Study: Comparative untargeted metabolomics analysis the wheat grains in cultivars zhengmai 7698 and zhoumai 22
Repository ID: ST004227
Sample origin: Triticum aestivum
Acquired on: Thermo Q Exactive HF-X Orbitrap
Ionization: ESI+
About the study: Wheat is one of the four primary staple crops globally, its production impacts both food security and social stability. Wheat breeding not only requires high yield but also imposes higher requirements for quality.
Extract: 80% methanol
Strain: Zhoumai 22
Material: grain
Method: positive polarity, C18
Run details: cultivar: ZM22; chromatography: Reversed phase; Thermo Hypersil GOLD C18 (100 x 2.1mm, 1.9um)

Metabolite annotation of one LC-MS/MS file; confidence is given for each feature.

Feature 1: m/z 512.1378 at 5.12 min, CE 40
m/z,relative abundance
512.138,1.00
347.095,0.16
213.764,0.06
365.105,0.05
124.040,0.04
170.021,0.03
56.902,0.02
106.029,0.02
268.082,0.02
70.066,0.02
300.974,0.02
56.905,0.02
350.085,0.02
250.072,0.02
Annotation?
Likely formula C20H27NO13 ([M+Na]+, ion C20H27NNaO13+).
Peak formulas, by exact mass: 70.066 C4H8N+; 106.029 C6H4NO+; 124.040 C6H6NO2+; 170.021 C8H5NNaO2+; 250.072 C12H12NO5+; 268.082 C12H14NO6+; 347.095 C12H20NaO10+; 350.085 C14H17NNaO8+; 365.105 C12H22NaO11+; 512.138 C20H27NNaO13+ precursor

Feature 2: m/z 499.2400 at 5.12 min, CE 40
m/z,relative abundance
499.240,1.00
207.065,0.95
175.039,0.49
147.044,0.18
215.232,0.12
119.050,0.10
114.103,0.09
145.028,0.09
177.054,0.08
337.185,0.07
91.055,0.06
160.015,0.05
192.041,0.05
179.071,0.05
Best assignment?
Likely formula C22H34N4O9 ([M+H]+, ion C22H35N4O9+).
Peak formulas, by exact mass: 91.055 C7H7+; 114.103 C5H12N3+; 119.050 C8H7O+; 145.028 C9H5O2+; 147.044 C9H7O2+; 175.039 C10H7O3+; 177.054 C10H9O3+; 179.071 C10H11O3+; 192.041 C8H6N3O3+; 207.065 C11H11O4+; 499.240 C22H35N4O9+ precursor

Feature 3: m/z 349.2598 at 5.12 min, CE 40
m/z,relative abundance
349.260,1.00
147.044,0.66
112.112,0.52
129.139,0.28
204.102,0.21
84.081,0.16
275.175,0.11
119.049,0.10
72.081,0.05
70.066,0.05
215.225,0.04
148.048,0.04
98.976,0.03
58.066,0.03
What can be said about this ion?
Likely formula C19H32N4O2 ([M+H]+, ion C19H33N4O2+).
Candidates for C19H32N4O2 [M+H]+, with the chance of each: 0.19 NCCCNCCCCNCCCNC(=O)C=Cc1ccc(O)cc1 (in silico); 0.13 NCCCNCCCCNCCCNC(=O)C=Cc1cccc(O)c1; 0.68 something else
Peak formulas, by exact mass: 70.066 C4H8N+; 72.081 C4H10N+; 84.081 C5H10N+; 112.112 C7H14N+; 119.049 C8H7O+; 129.139 C7H17N2+; 147.044 C9H7O2+; 204.102 C12H14NO2+; 275.175 C16H23N2O2+ (loss of C3H10N2); 349.260 C19H33N4O2+ precursor

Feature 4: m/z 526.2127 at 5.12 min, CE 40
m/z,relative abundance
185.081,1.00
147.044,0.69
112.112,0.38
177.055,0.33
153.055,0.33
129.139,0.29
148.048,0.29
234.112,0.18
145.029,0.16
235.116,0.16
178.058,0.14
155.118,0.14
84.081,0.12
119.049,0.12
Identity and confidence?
Composition C21H36NO14+; not identified further.
Peak formulas, by exact mass: 119.049 C8H7O+; 145.029 C9H5O2+; 147.044 C9H7O2+; 153.055 C8H9O3+; 177.055 C10H9O3+; 185.081 C9H13O4+

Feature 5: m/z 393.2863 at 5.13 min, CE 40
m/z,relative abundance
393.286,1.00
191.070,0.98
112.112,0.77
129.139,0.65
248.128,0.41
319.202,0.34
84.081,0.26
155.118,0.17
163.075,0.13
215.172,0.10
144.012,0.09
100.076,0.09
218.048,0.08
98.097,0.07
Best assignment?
Likely formula C21H36N4O3 ([M+H]+, ion C21H37N4O3+).
Candidates for C21H36N4O3 [M+H]+, with the chance of each: 0.15 COc1ccc(C=CC(=O)NCCCNCCCCNCCCN)cc1OC (in silico); 0.85 something else
Peak formulas, by exact mass: 84.081 C5H10N+; 98.097 C6H12N+; 100.076 C5H10NO+; 112.112 C7H14N+; 129.139 C7H17N2+; 155.118 C8H15N2O+; 163.075 C10H11O2+; 191.070 C11H11O3+; 248.128 C14H18NO3+; 319.202 C18H27N2O3+ (loss of C3H10N2); 393.286 C21H37N4O3+ precursor

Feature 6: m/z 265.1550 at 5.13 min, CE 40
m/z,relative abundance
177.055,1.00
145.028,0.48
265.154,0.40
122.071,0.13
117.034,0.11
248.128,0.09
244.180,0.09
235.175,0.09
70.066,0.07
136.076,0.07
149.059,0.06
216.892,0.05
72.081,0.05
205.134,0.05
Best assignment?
Tentative: Feruloylputrescine (C14H20N2O3, [M+H]+), COc1cc(C=CC(=O)NCCCCN)ccc1O, or a close isomer. Belongs to Cinnamic acids and derivatives.
Peak formulas, by exact mass: 72.081 C4H10N+; 117.034 C8H5O+; 145.028 C9H5O2+; 149.059 C9H9O2+; 177.055 C10H9O3+ (loss of C4H12N2); 248.128 C14H18NO3+ (loss of NH3); 265.154 C14H21N2O3+ precursor

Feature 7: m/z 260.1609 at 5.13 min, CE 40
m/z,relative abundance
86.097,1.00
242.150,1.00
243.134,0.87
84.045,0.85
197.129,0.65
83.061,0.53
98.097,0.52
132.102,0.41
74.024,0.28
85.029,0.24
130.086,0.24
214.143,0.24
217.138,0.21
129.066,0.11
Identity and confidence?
Likely formula C11H21N3O4 ([M+H]+, ion C11H22N3O4+). Class: Carboxylic acids and derivatives.
Candidates for C11H21N3O4 [M+H]+, with the chance of each: 0.10 Gln-Ile, CCC(C)C(NC(=O)C(N)CCC(N)=O)C(=O)O; 0.06 Gln-Leu, CC(C)CC(NC(=O)C(N)CCC(N)=O)C(=O)O; 0.84 something else
Peak formulas, by exact mass: 74.024 C2H4NO2+; 83.061 C4H7N2+; 84.045 C4H6NO+; 85.029 C4H5O2+; 86.097 C5H12N+; 98.097 C6H12N+; 129.066 C5H9N2O2+; 130.086 C6H12NO2+; 132.102 C6H14NO2+; 197.129 C10H17N2O2+ (loss of CH5NO2); 242.150 C11H20N3O3+ (loss of H2O); 243.134 C11H19N2O4+ (loss of NH3)

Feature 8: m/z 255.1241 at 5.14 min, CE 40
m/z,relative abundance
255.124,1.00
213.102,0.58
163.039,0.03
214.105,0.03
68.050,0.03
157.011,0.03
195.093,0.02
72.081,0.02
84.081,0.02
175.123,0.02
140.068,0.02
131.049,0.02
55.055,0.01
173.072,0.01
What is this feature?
Composition C14H15N4O+; not identified further. This ion alone may not settle the call.
Peak formulas, by exact mass: 68.050 C4H6N+; 195.093 C13H11N2+ (loss of CH4N2O); 213.102 C13H13N2O+ (loss of CH2N2); 255.124 C14H15N4O+ precursor

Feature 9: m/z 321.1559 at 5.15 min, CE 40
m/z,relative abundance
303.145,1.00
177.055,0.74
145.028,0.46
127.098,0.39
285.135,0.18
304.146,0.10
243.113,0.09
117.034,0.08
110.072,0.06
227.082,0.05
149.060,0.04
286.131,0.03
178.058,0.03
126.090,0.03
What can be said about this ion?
Likely formula C15H20N4O4 ([M+H]+, ion C15H21N4O4+).
Peak formulas, by exact mass: 110.072 C5H8N3+; 117.034 C8H5O+; 127.098 C5H11N4+; 145.028 C9H5O2+; 177.055 C10H9O3+; 227.082 C13H11N2O2+ (loss of C2H10N2O2); 243.113 C14H15N2O2+ (loss of CH6N2O2); 285.135 C15H17N4O2+ (loss of 2 H2O); 303.145 C15H19N4O3+ (loss of H2O)

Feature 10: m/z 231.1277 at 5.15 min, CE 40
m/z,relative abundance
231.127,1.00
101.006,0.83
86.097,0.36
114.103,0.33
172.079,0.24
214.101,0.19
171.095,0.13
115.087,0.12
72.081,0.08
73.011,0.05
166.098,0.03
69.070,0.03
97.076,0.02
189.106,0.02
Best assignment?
Likely formula C9H18N4OS ([M+H]+, ion C9H19N4OS+).
Candidates for C9H18N4OS [M+H]+, with the chance of each: 0.16 CSC=CC(=O)NCCCCNC(=N)N (in silico); 0.04 CSC=CC(=O)NC(=N)NCCCCN (in silico); 0.80 something else
Peak formulas, by exact mass: 72.081 C4H10N+; 73.011 C3H5S+; 86.097 C5H12N+; 101.006 C4H5OS+; 114.103 C5H12N3+; 115.087 C5H11N2O+; 171.095 C8H15N2S+ (loss of CH4N2O); 172.079 C8H14NOS+ (loss of CH5N3); 214.101 C9H16N3OS+ (loss of NH3); 231.127 C9H19N4OS+ precursor

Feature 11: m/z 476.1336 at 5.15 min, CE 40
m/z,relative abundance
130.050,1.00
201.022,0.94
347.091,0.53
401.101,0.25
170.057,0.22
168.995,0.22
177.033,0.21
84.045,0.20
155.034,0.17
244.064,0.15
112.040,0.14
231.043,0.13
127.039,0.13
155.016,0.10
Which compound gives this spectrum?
Likely formula C18H25N3O10S ([M+H]+, ion C18H26N3O10S+). Class: Carboxylic acids and derivatives.
Peak formulas, by exact mass: 84.045 C4H6NO+; 112.040 C5H6NO2+; 127.039 C6H7O3+; 130.050 C5H8NO3+; 155.016 C7H7O2S+; 155.034 C7H7O4+; 168.995 C7H5O3S+; 170.057 C6H8N3O3+; 201.022 C8H9O4S+; 231.043 C8H11N2O4S+; 347.091 C13H19N2O7S+; 401.101 C16H21N2O8S+ (loss of C2H5NO2)

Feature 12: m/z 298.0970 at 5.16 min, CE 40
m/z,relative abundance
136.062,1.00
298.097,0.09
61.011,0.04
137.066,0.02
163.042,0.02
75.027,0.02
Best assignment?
[M+H]+, C11H15N5O3S, C1(n2cnc3c(N)ncnc32)OC(CSC)C(O)C1O, 5'-methylthioadenosine [level 2]. (Nucleosides, nucleotides, and analogues > 5-deoxyribonucleosides).
Peak formulas, by exact mass: 61.011 C2H5S+; 75.027 C3H7S+; 136.062 C5H6N5+ protonated adenine; 163.042 C6H11O3S+; 298.097 C11H16N5O3S+ precursor
